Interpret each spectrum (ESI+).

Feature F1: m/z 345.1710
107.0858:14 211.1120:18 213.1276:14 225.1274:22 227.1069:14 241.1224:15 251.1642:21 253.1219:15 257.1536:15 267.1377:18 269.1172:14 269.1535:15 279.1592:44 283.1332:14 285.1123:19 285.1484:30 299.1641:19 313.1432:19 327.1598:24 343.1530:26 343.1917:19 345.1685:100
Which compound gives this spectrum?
Composition C20H25O5+; not identified further. (p = 1.00). RT 8.1 min.
Annotated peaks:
- 345.1685: precursor
- 327.1598: C20H23O4+ (loss of H2O)
- 313.1432: C19H21O4+ (loss of CH4O)
- 299.1641: C19H23O3+ (loss of CH2O2)
- 285.1484: C18H21O3+ (loss of C2H4O2)
- 285.1123: C17H17O4+ (loss of C3H8O)
- 283.1332: C18H19O3+ (loss of C2H6O2)
- 279.1592: C16H23O4+ (loss of C4H2O)
- 269.1535: C18H21O2+ (loss of C2H4O3)
- 269.1172: C17H17O3+ (loss of C3H8O2)
- 267.1377: C18H19O2+ (loss of C2H6O3)
- 257.1536: C17H21O2+ (loss of C3H4O3)
- 253.1219: C17H17O2+ (loss of C3H8O3)
- 241.1224: C16H17O2+ (loss of C4H8O3)
- 227.1069: C15H15O2+ (loss of C5H10O3)
- 225.1274: C16H17O+ (loss of C4H8O4)
- 213.1276: C15H17O+ (loss of C5H8O4)
- 211.1120: C15H15O+ (loss of C5H10O4)
- 107.0858: C8H11+

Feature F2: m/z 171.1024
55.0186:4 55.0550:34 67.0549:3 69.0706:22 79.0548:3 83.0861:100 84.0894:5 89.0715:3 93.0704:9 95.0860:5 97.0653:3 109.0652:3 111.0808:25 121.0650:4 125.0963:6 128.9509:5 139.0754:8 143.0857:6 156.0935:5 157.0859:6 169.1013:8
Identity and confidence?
Composition C9H15O3+; not identified further. (p = 1.00). RT 8.1 min.
Annotated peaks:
- 157.0859: C8H13O3+ (loss of CH2)
- 139.0754: C8H11O2+ (loss of CH4O)
- 125.0963: C8H13O+ (loss of CH2O2)
- 111.0808: C7H11O+ (loss of C2H4O2)
- 95.0860: C7H11+ (loss of C2H4O3)
- 93.0704: C7H9+ (loss of C2H6O3)
- 83.0861: C6H11+ (loss of C3H4O3)
- 69.0706: C5H9+ (loss of C4H6O3)
- 55.0550: C4H7+ (loss of C5H8O3)
- 55.0186: C3H3O+ (loss of C6H12O2)

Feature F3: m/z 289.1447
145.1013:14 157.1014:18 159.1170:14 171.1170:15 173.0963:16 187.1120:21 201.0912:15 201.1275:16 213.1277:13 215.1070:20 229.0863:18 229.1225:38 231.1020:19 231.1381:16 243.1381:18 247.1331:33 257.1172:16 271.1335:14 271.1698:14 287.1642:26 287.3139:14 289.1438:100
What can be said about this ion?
Composition C17H21O4+; not identified further. (p = 0.99). RT 8.1 min.
Annotated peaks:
- 289.1438: precursor
- 271.1335: C17H19O3+ (loss of H2O)
- 257.1172: C16H17O3+ (loss of CH4O)
- 247.1331: C15H19O3+ (loss of C2H2O)
- 243.1381: C16H19O2+ (loss of CH2O2)
- 231.1381: C15H19O2+ (loss of C2H2O2)
- 231.1020: C14H15O3+ (loss of C3H6O)
- 229.1225: C15H17O2+ (loss of C2H4O2)
- 229.0863: C14H13O3+ (loss of C3H8O)
- 215.1070: C14H15O2+ (loss of C3H6O2)
- 213.1277: C15H17O+ (loss of C2H4O3)
- 201.1275: C14H17O+ (loss of C3H4O3)
- 201.0912: C13H13O2+ (loss of C4H8O2)
- 187.1120: C13H15O+ (loss of C4H6O3)
- 173.0963: C12H13O+ (loss of C5H8O3)
- 171.1170: C13H15+ (loss of C4H6O4)
- 159.1170: C12H15+ (loss of C5H6O4)
- 157.1014: C12H13+ (loss of C5H8O4)
- 145.1013: C11H13+ (loss of C6H8O4)

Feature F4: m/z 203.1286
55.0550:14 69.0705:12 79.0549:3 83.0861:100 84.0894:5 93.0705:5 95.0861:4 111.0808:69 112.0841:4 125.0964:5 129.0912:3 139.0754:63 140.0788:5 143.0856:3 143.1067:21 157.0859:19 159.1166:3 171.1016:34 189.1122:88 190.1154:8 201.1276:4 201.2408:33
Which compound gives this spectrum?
Ion C10H19O4+, likely [M+H]+ of C10H18O4; structure open. Class: Fatty Acyls. (p = 0.96). RT 8.1 min.
Annotated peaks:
- 189.1122: C9H17O4+ (loss of CH2)
- 171.1016: C9H15O3+ (loss of CH4O)
- 157.0859: C8H13O3+ (loss of C2H6O)
- 143.1067: C8H15O2+ (loss of C2H4O2)
- 139.0754: C8H11O2+ (loss of C2H8O2)
- 125.0964: C8H13O+ (loss of C2H6O3)
- 111.0808: C7H11O+ (loss of C3H8O3)
- 93.0705: C7H9+ (loss of C3H10O4)
- 83.0861: C6H11+ (loss of C4H8O4)
- 69.0705: C5H9+ (loss of C5H10O4)
- 55.0550: C4H7+ (loss of C6H12O4)
Structure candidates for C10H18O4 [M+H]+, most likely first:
- 8-ethoxy-8-oxooctanoic acid, CCOC(=O)CCCCCCC(=O)O: 18%
- Dimethyl suberate, COC(=O)CCCCCCC(=O)OC: 13%
- Sebacic acid, O=C(O)CCCCCCCCC(=O)O: 9%
- COC(=O)CCCCCCCC(=O)O: 8%
- not listed: 52%

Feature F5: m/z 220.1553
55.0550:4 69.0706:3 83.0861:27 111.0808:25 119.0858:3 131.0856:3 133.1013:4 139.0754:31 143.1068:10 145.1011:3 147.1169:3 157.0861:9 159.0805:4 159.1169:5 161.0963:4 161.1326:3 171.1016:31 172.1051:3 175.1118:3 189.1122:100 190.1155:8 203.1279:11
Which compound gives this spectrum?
Ion C10H22NO4+, likely [M+NH4]+ of C10H18O4; structure open. Class: Fatty Acyls. (p = 0.96). RT 8.1 min.
Annotated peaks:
- 203.1279: C10H19O4+ (loss of NH3)
- 189.1122: C9H17O4+ (loss of CH5N)
- 171.1016: C9H15O3+ (loss of CH7NO)
- 157.0861: C8H13O3+ (loss of C2H9NO)
- 143.1068: C8H15O2+ (loss of C2H7NO2)
- 139.0754: C8H11O2+ (loss of C2H11NO2)
- 111.0808: C7H11O+ (loss of C3H11NO3)
- 83.0861: C6H11+ (loss of C4H11NO4)
Structure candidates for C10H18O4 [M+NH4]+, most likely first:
- Dimethyl suberate, COC(=O)CCCCCCC(=O)OC: 43%
- COC(=O)CCCCCCCC(=O)O: 4%
- Sebacic acid, O=C(O)CCCCCCCCC(=O)O: 3%
- not listed: 50%

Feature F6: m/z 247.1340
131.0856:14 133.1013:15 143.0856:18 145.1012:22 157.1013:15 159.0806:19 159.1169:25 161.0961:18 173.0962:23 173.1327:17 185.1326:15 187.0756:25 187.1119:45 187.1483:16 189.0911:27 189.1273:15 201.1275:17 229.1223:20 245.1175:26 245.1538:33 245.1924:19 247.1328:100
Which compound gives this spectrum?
Composition C15H19O3+; not identified further. (p = 1.00). RT 8.1 min.
Annotated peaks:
- 247.1328: precursor
- 229.1223: C15H17O2+ (loss of H2O)
- 201.1275: C14H17O+ (loss of CH2O2)
- 189.1273: C13H17O+ (loss of C2H2O2)
- 189.0911: C12H13O2+ (loss of C3H6O)
- 187.1119: C13H15O+ (loss of C2H4O2)
- 187.0756: C12H11O2+ (loss of C3H8O)
- 185.1326: C14H17+ (loss of CH2O3)
- 173.1327: C13H17+ (loss of C2H2O3)
- 173.0962: C12H13O+ (loss of C3H6O2)
- 161.0961: C11H13O+ (loss of C4H6O2)
- 159.1169: C12H15+ (loss of C3H4O3)
- 159.0806: C11H11O+ (loss of C4H8O2)
- 157.1013: C12H13+ (loss of C3H6O3)
- 145.1012: C11H13+ (loss of C4H6O3)
- 143.0856: C11H11+ (loss of C4H8O3)
- 133.1013: C10H13+ (loss of C5H6O3)
- 131.0856: C10H11+ (loss of C5H8O3)

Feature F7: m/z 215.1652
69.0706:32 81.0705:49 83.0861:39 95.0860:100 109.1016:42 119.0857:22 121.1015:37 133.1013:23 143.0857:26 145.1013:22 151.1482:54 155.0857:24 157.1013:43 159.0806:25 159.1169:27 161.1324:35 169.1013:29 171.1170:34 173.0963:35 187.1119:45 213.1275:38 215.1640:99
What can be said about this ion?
Ion C12H23O3+, likely [M+H]+ of C12H22O3; structure open. (p = 0.91). RT 8.1 min.
Annotated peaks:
- 215.1640: precursor
- 161.1324: C12H17+ (loss of 3 H2O)
- 151.1482: C11H19+ (loss of CH2O2 + H2O)
- 145.1013: C11H13+ (loss of CH10O3)
- 133.1013: C10H13+ (loss of C2H10O3)
- 119.0857: C9H11+ (loss of C3H12O3)
- 109.1016: C8H13+ (loss of C4H10O3)
- 95.0860: C7H11+ (loss of C5H12O3)
- 83.0861: C6H11+ (loss of C6H12O3)
- 81.0705: C6H9+ (loss of C6H14O3)
- 69.0706: C5H9+ (loss of C7H14O3)

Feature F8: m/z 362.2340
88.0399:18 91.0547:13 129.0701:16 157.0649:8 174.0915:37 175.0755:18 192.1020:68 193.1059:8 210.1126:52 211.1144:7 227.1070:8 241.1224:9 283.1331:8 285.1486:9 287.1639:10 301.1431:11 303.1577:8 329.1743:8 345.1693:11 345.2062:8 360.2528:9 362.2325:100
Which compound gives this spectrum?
Composition C21H32NO4+; not identified further. (p = 0.96). RT 8.2 min.
Annotated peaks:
- 362.2325: precursor
- 345.2062: C21H29O4+ (loss of NH3)
- 287.1639: C18H23O3+ (loss of C3H9NO)
- 285.1486: C18H21O3+ (loss of C3H11NO)
- 210.1126: C11H16NO3+ (loss of C10H16O)
- 192.1020: C11H14NO2+ (loss of C10H18O2)
- 175.0755: C11H11O2+ (loss of C10H21NO2)
- 174.0915: C11H12NO+ (loss of C10H20O3)
- 157.0649: C11H9O+
- 129.0701: C10H9+
- 91.0547: C7H7+
- 88.0399: C3H6NO2+

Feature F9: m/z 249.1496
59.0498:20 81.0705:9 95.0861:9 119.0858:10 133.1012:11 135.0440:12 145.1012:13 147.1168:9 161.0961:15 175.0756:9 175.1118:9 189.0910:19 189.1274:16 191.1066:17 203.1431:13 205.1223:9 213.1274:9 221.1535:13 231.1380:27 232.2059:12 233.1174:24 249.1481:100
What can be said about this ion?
Composition C15H21O3+; not identified further. (p = 1.00). RT 8.2 min.
Annotated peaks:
- 249.1481: precursor
- 233.1174: C14H17O3+ (loss of CH4)
- 231.1380: C15H19O2+ (loss of H2O)
- 221.1535: C14H21O2+ (loss of CO)
- 213.1274: C15H17O+ (loss of 2 H2O)
- 205.1223: C13H17O2+ (loss of C2H4O)
- 203.1431: C14H19O+ (loss of CH2O2)
- 191.1066: C12H15O2+ (loss of C3H6O)
- 189.1274: C13H17O+ (loss of C2H4O2)
- 189.0910: C12H13O2+ (loss of C3H8O)
- 175.1118: C12H15O+ (loss of C3H6O2)
- 175.0756: C11H11O2+ (loss of C4H10O)
- 161.0961: C11H13O+ (loss of C4H8O2)
- 147.1168: C11H15+ (loss of C4H6O3)
- 145.1012: C11H13+ (loss of C4H8O3)
- 135.0440: C8H7O2+ (loss of C7H14O)
- 133.1012: C10H13+ (loss of C5H8O3)
- 119.0858: C9H11+ (loss of C6H10O3)
- 95.0861: C7H11+ (loss of C8H10O3)
- 81.0705: C6H9+ (loss of C9H12O3)
- 59.0498: C3H7O+ (loss of C12H14O2)

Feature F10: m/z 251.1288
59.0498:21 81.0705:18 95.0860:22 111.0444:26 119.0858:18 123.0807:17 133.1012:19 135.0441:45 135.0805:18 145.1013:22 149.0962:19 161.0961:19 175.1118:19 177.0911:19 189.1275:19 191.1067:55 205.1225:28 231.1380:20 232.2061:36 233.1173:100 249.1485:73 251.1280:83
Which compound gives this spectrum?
Composition C14H19O4+; not identified further. (p = 0.99). RT 8.2 min.
Annotated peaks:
- 251.1280: precursor
- 233.1173: C14H17O3+ (loss of H2O)
- 205.1225: C13H17O2+ (loss of CH2O2)
- 191.1067: C12H15O2+ (loss of C2H4O2)
- 189.1275: C13H17O+ (loss of CH2O3)
- 177.0911: C11H13O2+ (loss of C3H6O2)
- 175.1118: C12H15O+ (loss of C2H4O3)
- 161.0961: C11H13O+ (loss of C3H6O3)
- 149.0962: C10H13O+ (loss of C4H6O3)
- 145.1013: C11H13+ (loss of C3H6O4)
- 135.0805: C9H11O+ (loss of C5H8O3)
- 135.0441: C8H7O2+ (loss of C6H12O2)
- 133.1012: C10H13+ (loss of C4H6O4)
- 123.0807: C8H11O+ (loss of C6H8O3)
- 119.0858: C9H11+ (loss of C5H8O4)
- 111.0444: C6H7O2+ (loss of C8H12O2)
- 95.0860: C7H11+ (loss of C7H8O4)
- 81.0705: C6H9+ (loss of C8H10O4)
- 59.0498: C3H7O+ (loss of C11H12O3)

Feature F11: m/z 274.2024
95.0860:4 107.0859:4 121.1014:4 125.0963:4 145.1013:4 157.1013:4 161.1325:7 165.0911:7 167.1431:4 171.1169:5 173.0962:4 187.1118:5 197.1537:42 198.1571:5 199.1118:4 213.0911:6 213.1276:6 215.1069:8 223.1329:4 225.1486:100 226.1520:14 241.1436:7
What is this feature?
Ion C14H28NO4+, likely [M+NH4]+ of C14H24O4; structure open. (p = 0.98). RT 8.2 min.
Annotated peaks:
- 225.1486: C13H21O3+ (loss of CH7NO)
- 197.1537: C12H21O2+ (loss of C2H7NO2)
- 171.1169: C13H15+ (loss of CH13NO4)
- 161.1325: C12H17+ (loss of C2H11NO4)
- 157.1013: C12H13+ (loss of C2H15NO4)
- 145.1013: C11H13+ (loss of C3H15NO4)
- 125.0963: C8H13O+ (loss of C6H15NO3)
- 107.0859: C8H11+ (loss of C6H17NO4)
- 95.0860: C7H11+ (loss of C7H17NO4)

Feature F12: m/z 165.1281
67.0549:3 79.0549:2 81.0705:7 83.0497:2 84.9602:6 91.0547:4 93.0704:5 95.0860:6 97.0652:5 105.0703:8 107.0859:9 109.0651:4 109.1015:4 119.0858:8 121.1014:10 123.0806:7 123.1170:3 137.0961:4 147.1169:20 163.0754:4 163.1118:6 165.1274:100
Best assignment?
Composition C11H17O+; not identified further. Class: Organooxygen compounds. (p = 1.00). RT 8.2 min.
Annotated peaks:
- 165.1274: precursor
- 147.1169: C11H15+ (loss of H2O)
- 137.0961: C9H13O+ (loss of C2H4)
- 123.1170: C9H15+ (loss of C2H2O)
- 123.0806: C8H11O+ (loss of C3H6)
- 119.0858: C9H11+ (loss of C2H6O)
- 109.1015: C8H13+ (loss of C3H4O)
- 109.0651: C7H9O+ (loss of C4H8)
- 107.0859: C8H11+ (loss of C3H6O)
- 105.0703: C8H9+ (loss of C3H8O)
- 97.0652: C6H9O+ (loss of C5H8)
- 95.0860: C7H11+ (loss of C4H6O)
- 93.0704: C7H9+ (loss of C4H8O)
- 91.0547: C7H7+ (loss of C4H10O)
- 83.0497: C5H7O+ (loss of C6H10)
- 81.0705: C6H9+ (loss of C5H8O)
- 79.0549: C6H7+ (loss of C5H10O)
- 67.0549: C5H7+ (loss of C6H10O)

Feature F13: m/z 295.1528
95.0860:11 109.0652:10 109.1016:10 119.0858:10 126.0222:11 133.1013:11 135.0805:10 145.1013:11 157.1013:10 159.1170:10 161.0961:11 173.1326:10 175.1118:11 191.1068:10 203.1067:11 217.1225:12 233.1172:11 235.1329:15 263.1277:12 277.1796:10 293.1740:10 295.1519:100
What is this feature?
Ion C14H24NaO5+, likely [M+Na]+ of C14H24O5; structure open. This ion alone may not settle the call. (p = 0.92). RT 8.2 min.
Annotated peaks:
- 295.1519: precursor
- 235.1329: C14H19O3+ (loss of H5NaO2)
- 217.1225: C14H17O2+ (loss of H7NaO3)
- 203.1067: C13H15O2+ (loss of CH9NaO3)
- 191.1068: C12H15O2+ (loss of C2H9NaO3)
- 175.1118: C12H15O+ (loss of C2H9NaO4)
- 173.1326: C13H17+ (loss of CH7NaO5)
- 161.0961: C11H13O+ (loss of C3H11NaO4)
- 159.1170: C12H15+ (loss of C2H9NaO5)
- 157.1013: C12H13+ (loss of C2H11NaO5)
- 145.1013: C11H13+ (loss of C3H11NaO5)
- 135.0805: C9H11O+ (loss of C5H13NaO4)
- 133.1013: C10H13+ (loss of C4H11NaO5)
- 119.0858: C9H11+ (loss of C5H13NaO5)
- 109.1016: C8H13+ (loss of C6H11NaO5)
- 109.0652: C7H9O+ (loss of C7H15NaO4)
- 95.0860: C7H11+

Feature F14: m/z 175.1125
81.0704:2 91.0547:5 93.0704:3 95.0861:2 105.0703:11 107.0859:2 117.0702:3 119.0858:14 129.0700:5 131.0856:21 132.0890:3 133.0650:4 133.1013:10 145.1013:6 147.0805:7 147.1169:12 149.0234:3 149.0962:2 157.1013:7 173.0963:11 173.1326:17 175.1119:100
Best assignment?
Composition C12H15O+; not identified further. (p = 0.99) Co-elutes with F10, which gives this ion as a fragment: possibly formed in the source. RT 8.2 min.
Annotated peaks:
- 175.1119: precursor
- 157.1013: C12H13+ (loss of H2O)
- 149.0962: C10H13O+ (loss of C2H2)
- 147.1169: C11H15+ (loss of CO)
- 147.0805: C10H11O+ (loss of C2H4)
- 145.1013: C11H13+ (loss of CH2O)
- 133.1013: C10H13+ (loss of C2H2O)
- 133.0650: C9H9O+ (loss of C3H6)
- 131.0856: C10H11+ (loss of C2H4O)
- 129.0700: C10H9+ (loss of C2H6O)
- 119.0858: C9H11+ (loss of C3H4O)
- 117.0702: C9H9+ (loss of C3H6O)
- 107.0859: C8H11+ (loss of C4H4O)
- 105.0703: C8H9+ (loss of C4H6O)
- 95.0861: C7H11+ (loss of C5H4O)
- 93.0704: C7H9+ (loss of C5H6O)
- 91.0547: C7H7+ (loss of C5H8O)
- 81.0704: C6H9+ (loss of C6H6O)

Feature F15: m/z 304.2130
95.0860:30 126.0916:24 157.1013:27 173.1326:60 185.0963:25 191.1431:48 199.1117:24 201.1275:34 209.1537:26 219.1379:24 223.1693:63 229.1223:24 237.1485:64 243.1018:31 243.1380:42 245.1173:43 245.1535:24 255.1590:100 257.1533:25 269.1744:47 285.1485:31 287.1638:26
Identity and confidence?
Composition C15H30NO5+; not identified further. (p = 1.00). RT 8.2 min.
Annotated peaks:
- 269.1744: C15H25O4+ (loss of H2O + NH3)
- 255.1590: C14H23O4+ (loss of CH7NO)
- 237.1485: C14H21O3+ (loss of CH9NO2)
- 223.1693: C14H23O2+ (loss of CH7NO3)
- 219.1379: C14H19O2+ (loss of CH11NO3)
- 209.1537: C13H21O2+ (loss of C2H9NO3)
- 201.1275: C14H17O+ (loss of CH13NO4)
- 191.1431: C13H19O+ (loss of C2H11NO4)
- 173.1326: C13H17+ (loss of C2H13NO5)
- 157.1013: C12H13+ (loss of C3H17NO5)
- 95.0860: C7H11+

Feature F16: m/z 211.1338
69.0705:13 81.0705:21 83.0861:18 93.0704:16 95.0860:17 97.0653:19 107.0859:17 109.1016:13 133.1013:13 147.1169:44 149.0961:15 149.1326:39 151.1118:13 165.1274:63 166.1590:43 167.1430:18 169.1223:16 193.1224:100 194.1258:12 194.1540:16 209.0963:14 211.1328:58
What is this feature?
Composition C12H19O3+; not identified further. (p = 1.00). RT 8.3 min.
Annotated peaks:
- 211.1328: precursor
- 193.1224: C12H17O2+ (loss of H2O)
- 169.1223: C10H17O2+ (loss of C2H2O)
- 167.1430: C11H19O+ (loss of CO2)
- 165.1274: C11H17O+ (loss of CH2O2)
- 151.1118: C10H15O+ (loss of C2H4O2)
- 149.1326: C11H17+ (loss of CH2O3)
- 149.0961: C10H13O+ (loss of C2H6O2)
- 147.1169: C11H15+ (loss of CH2O2 + H2O)
- 133.1013: C10H13+ (loss of C2H6O3)
- 109.1016: C8H13+ (loss of C4H6O3)
- 107.0859: C8H11+ (loss of C4H8O3)
- 97.0653: C6H9O+ (loss of C6H10O2)
- 95.0860: C7H11+ (loss of C5H8O3)
- 93.0704: C7H9+ (loss of C5H10O3)
- 83.0861: C6H11+ (loss of C6H8O3)
- 81.0705: C6H9+ (loss of C6H10O3)
- 69.0705: C5H9+ (loss of C7H10O3)

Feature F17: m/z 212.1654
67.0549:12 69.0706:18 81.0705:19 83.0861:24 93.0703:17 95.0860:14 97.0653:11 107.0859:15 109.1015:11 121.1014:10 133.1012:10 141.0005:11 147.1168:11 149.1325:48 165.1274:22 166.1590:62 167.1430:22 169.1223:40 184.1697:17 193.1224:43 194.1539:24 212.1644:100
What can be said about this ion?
Composition C12H22NO2+; not identified further. (p = 1.00). RT 8.3 min.
Annotated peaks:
- 212.1644: precursor
- 194.1539: C12H20NO+ (loss of H2O)
- 184.1697: C11H22NO+ (loss of CO)
- 169.1223: C10H17O2+ (loss of C2H5N)
- 167.1430: C11H19O+ (loss of CH3NO)
- 166.1590: C11H20N+ (loss of CH2O2)
- 165.1274: C11H17O+ (loss of CH5NO)
- 149.1325: C11H17+ (loss of CH5NO2)
- 147.1168: C11H15+ (loss of CH7NO2)
- 133.1012: C10H13+ (loss of C2H9NO2)
- 109.1015: C8H13+ (loss of C4H9NO2)
- 107.0859: C8H11+ (loss of C4H11NO2)
- 97.0653: C6H9O+ (loss of C6H13NO)
- 95.0860: C7H11+ (loss of C5H11NO2)
- 93.0703: C7H9+ (loss of C5H13NO2)
- 83.0861: C6H11+ (loss of C6H11NO2)
- 81.0705: C6H9+ (loss of C6H13NO2)
- 69.0706: C5H9+ (loss of C7H13NO2)
- 67.0549: C5H7+ (loss of C7H15NO2)

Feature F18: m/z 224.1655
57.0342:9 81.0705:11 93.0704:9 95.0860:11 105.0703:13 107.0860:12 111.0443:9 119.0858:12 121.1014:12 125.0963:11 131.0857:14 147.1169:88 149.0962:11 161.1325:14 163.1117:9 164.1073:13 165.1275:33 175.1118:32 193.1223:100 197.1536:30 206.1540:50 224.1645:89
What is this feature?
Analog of Methyl jasmonate (CCC=CCC1C(=O)CCC1CC(=O)OC); mass difference -0.9840, +HN -O. Formula C13H21NO2, [M+H]+. The formula is firmer than the structure. RT 8.3 min.
Annotated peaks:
- 224.1645: precursor
- 206.1540: C13H20NO+ (loss of H2O)
- 193.1223: C12H17O2+ (loss of CH5N)
- 175.1118: C12H15O+ (loss of CH7NO)
- 165.1275: C11H17O+ (loss of C2H5NO)
- 164.1073: C10H14NO+ (loss of C3H8O)
- 161.1325: C12H17+ (loss of CH5NO2)
- 149.0962: C10H13O+ (loss of C3H9NO)
- 147.1169: C11H15+ (loss of C2H7NO2)
- 131.0857: C10H11+ (loss of C3H11NO2)
- 119.0858: C9H11+ (loss of C4H11NO2)
- 107.0860: C8H11+ (loss of C5H11NO2)
- 105.0703: C8H9+ (loss of C5H13NO2)
- 95.0860: C7H11+ (loss of C6H11NO2)
- 93.0704: C7H9+ (loss of C6H13NO2)
- 81.0705: C6H9+ (loss of C7H13NO2)
- 57.0342: C3H5O+ (loss of C10H17NO)

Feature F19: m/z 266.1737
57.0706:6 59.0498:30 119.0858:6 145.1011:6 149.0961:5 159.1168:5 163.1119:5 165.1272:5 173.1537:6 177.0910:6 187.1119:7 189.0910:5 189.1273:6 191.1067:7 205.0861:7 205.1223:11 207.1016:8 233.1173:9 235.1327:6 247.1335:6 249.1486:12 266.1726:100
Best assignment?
Composition C13H25NNaO3+; not identified further. This ion alone may not settle the call. (p = 0.97). RT 8.3 min.
Annotated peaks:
- 266.1726: precursor
- 189.1273: C13H17O+ (loss of H8NNaO2)
- 173.1537: C10H21O2+ (loss of C3H4NNaO)
- 165.1272: C11H17O+ (loss of C2H8NNaO2)
- 163.1119: C11H15O+ (loss of C2H10NNaO2)
- 159.1168: C12H15+ (loss of CH10NNaO3)
- 149.0961: C10H13O+ (loss of C3H12NNaO2)
- 145.1011: C11H13+ (loss of C2H12NNaO3)
- 119.0858: C9H11+ (loss of C4H14NNaO3)
- 59.0498: C3H7O+
- 57.0706: C4H9+

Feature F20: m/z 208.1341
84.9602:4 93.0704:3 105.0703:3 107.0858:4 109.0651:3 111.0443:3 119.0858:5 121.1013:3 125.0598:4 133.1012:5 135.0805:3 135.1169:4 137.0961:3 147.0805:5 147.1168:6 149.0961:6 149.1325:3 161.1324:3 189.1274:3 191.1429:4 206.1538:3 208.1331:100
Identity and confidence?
Composition C12H18NO2+; not identified further. (p = 1.00). RT 8.3 min.
Annotated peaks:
- 208.1331: precursor
- 149.1325: C11H17+ (loss of CHNO2)
- 149.0961: C10H13O+ (loss of C2H5NO)
- 147.1168: C11H15+ (loss of CH3NO2)
- 147.0805: C10H11O+ (loss of C2H7NO)
- 137.0961: C9H13O+ (loss of C3H5NO)
- 135.1169: C10H15+ (loss of C2H3NO2)
- 135.0805: C9H11O+ (loss of C3H7NO)
- 133.1012: C10H13+ (loss of C2H5NO2)
- 125.0598: C7H9O2+ (loss of C5H9N)
- 119.0858: C9H11+ (loss of C3H7NO2)
- 111.0443: C6H7O2+ (loss of C6H11N)
- 109.0651: C7H9O+ (loss of C5H9NO)
- 107.0858: C8H11+ (loss of C4H7NO2)
- 105.0703: C8H9+ (loss of C4H9NO2)
- 93.0704: C7H9+ (loss of C5H9NO2)

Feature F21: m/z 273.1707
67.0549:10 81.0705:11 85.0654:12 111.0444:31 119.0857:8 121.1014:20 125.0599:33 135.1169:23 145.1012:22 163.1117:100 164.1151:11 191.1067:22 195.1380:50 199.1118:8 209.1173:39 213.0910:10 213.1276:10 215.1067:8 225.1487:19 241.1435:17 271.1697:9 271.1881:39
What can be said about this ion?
Ion C14H25O5+, likely [M+H]+ of C14H24O5; structure open. (p = 0.93). RT 8.3 min.
Annotated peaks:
- 241.1435: C13H21O4+ (loss of CH4O)
- 225.1487: C13H21O3+ (loss of CH4O2)
- 209.1173: C12H17O3+ (loss of C2H8O2)
- 195.1380: C12H19O2+ (loss of C2H6O3)
- 191.1067: C12H15O2+ (loss of C2H10O3)
- 163.1117: C11H15O+ (loss of C3H10O4)
- 145.1012: C11H13+ (loss of C3H12O5)
- 135.1169: C10H15+ (loss of C4H10O5)
- 125.0599: C7H9O2+ (loss of C7H16O3)
- 119.0857: C9H11+ (loss of C5H14O5)
- 111.0444: C6H7O2+ (loss of C8H18O3)
- 85.0654: C5H9O+ (loss of C9H16O4)
- 81.0705: C6H9+ (loss of C8H16O5)
- 67.0549: C5H7+

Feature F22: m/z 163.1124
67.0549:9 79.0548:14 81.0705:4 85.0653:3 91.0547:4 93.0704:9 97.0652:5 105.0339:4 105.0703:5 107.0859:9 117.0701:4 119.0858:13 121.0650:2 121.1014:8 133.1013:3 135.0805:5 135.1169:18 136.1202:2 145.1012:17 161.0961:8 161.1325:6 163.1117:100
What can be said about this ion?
Composition C11H15O+; not identified further. (p = 1.00). RT 8.3 min.
Annotated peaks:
- 163.1117: precursor
- 145.1012: C11H13+ (loss of H2O)
- 135.1169: C10H15+ (loss of CO)
- 135.0805: C9H11O+ (loss of C2H4)
- 133.1013: C10H13+ (loss of CH2O)
- 121.0650: C8H9O+ (loss of C3H6)
- 119.0858: C9H11+ (loss of C2H4O)
- 117.0701: C9H9+ (loss of C2H6O)
- 107.0859: C8H11+ (loss of C3H4O)
- 105.0703: C8H9+ (loss of C3H6O)
- 105.0339: C7H5O+ (loss of C4H10)
- 97.0652: C6H9O+ (loss of C5H6)
- 93.0704: C7H9+ (loss of C4H6O)
- 91.0547: C7H7+ (loss of C4H8O)
- 85.0653: C5H9O+ (loss of C6H6)
- 81.0705: C6H9+ (loss of C5H6O)
- 79.0548: C6H7+ (loss of C5H8O)
- 67.0549: C5H7+ (loss of C6H8O)

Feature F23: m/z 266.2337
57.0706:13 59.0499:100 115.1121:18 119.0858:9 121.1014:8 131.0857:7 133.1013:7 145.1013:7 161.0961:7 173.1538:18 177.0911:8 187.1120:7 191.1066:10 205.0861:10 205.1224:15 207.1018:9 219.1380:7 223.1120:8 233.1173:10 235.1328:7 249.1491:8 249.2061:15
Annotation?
Ion C13H32NO4+, likely [M+NH4]+ of C13H28O4; structure open. Class: Organooxygen compounds. (p = 0.99). RT 8.3 min.
Annotated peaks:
- 249.2061: C13H29O4+ (loss of NH3)
- 173.1538: C10H21O2+ (loss of C3H11NO2)
- 133.1013: C10H13+ (loss of C3H19NO4)
- 119.0858: C9H11+ (loss of C4H21NO4)
- 115.1121: C7H15O+ (loss of C6H17NO3)
- 59.0499: C3H7O+
- 57.0706: C4H9+

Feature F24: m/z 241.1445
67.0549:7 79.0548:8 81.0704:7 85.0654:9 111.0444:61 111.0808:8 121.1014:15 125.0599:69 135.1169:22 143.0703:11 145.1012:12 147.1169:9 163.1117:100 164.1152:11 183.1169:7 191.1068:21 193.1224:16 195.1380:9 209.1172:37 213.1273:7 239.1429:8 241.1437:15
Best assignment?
Composition C13H21O4+; not identified further. (p = 1.00). RT 8.3 min.
Annotated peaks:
- 241.1437: precursor
- 209.1172: C12H17O3+ (loss of CH4O)
- 195.1380: C12H19O2+ (loss of CH2O2)
- 193.1224: C12H17O2+ (loss of CH4O2)
- 191.1068: C12H15O2+ (loss of CH6O2)
- 163.1117: C11H15O+ (loss of C2H6O3)
- 147.1169: C11H15+ (loss of C2H6O4)
- 145.1012: C11H13+ (loss of C2H8O4)
- 143.0703: C7H11O3+ (loss of C6H10O)
- 135.1169: C10H15+ (loss of C3H6O4)
- 125.0599: C7H9O2+ (loss of C6H12O2)
- 111.0808: C7H11O+ (loss of C6H10O3)
- 111.0444: C6H7O2+ (loss of C7H14O2)
- 85.0654: C5H9O+ (loss of C8H12O3)
- 81.0704: C6H9+ (loss of C7H12O4)
- 79.0548: C6H7+ (loss of C7H14O4)
- 67.0549: C5H7+ (loss of C8H14O4)

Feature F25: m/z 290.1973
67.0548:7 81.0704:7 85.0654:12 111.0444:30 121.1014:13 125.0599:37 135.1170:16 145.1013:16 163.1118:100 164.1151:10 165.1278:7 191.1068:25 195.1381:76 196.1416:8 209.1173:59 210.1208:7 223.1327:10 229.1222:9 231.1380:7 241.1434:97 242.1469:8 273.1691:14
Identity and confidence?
Composition C14H28NO5+; not identified further. (p = 1.00). RT 8.3 min.
Annotated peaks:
- 273.1691: C14H25O5+ (loss of NH3)
- 241.1434: C13H21O4+ (loss of CH7NO)
- 223.1327: C13H19O3+ (loss of CH9NO2)
- 209.1173: C12H17O3+ (loss of C2H11NO2)
- 195.1381: C12H19O2+ (loss of C2H9NO3)
- 191.1068: C12H15O2+ (loss of C2H13NO3)
- 165.1278: C11H17O+ (loss of C3H11NO4)
- 163.1118: C11H15O+ (loss of C3H13NO4)
- 145.1013: C11H13+ (loss of C3H15NO5)
- 135.1170: C10H15+ (loss of C4H13NO5)
- 125.0599: C7H9O2+ (loss of C7H19NO3)
- 111.0444: C6H7O2+ (loss of C8H21NO3)
- 85.0654: C5H9O+
- 81.0704: C6H9+
- 67.0548: C5H7+

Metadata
Listed for the study as a whole: Synechococcus, environmental samples
Acquired on: Q Exactive HF-X
Preparation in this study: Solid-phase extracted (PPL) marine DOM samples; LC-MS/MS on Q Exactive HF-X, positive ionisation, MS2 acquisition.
This injection: method: positive mode, MS2, Q Exactive HF-X
Dataset: DOM Interlab-LCMS 2021 - lab 18
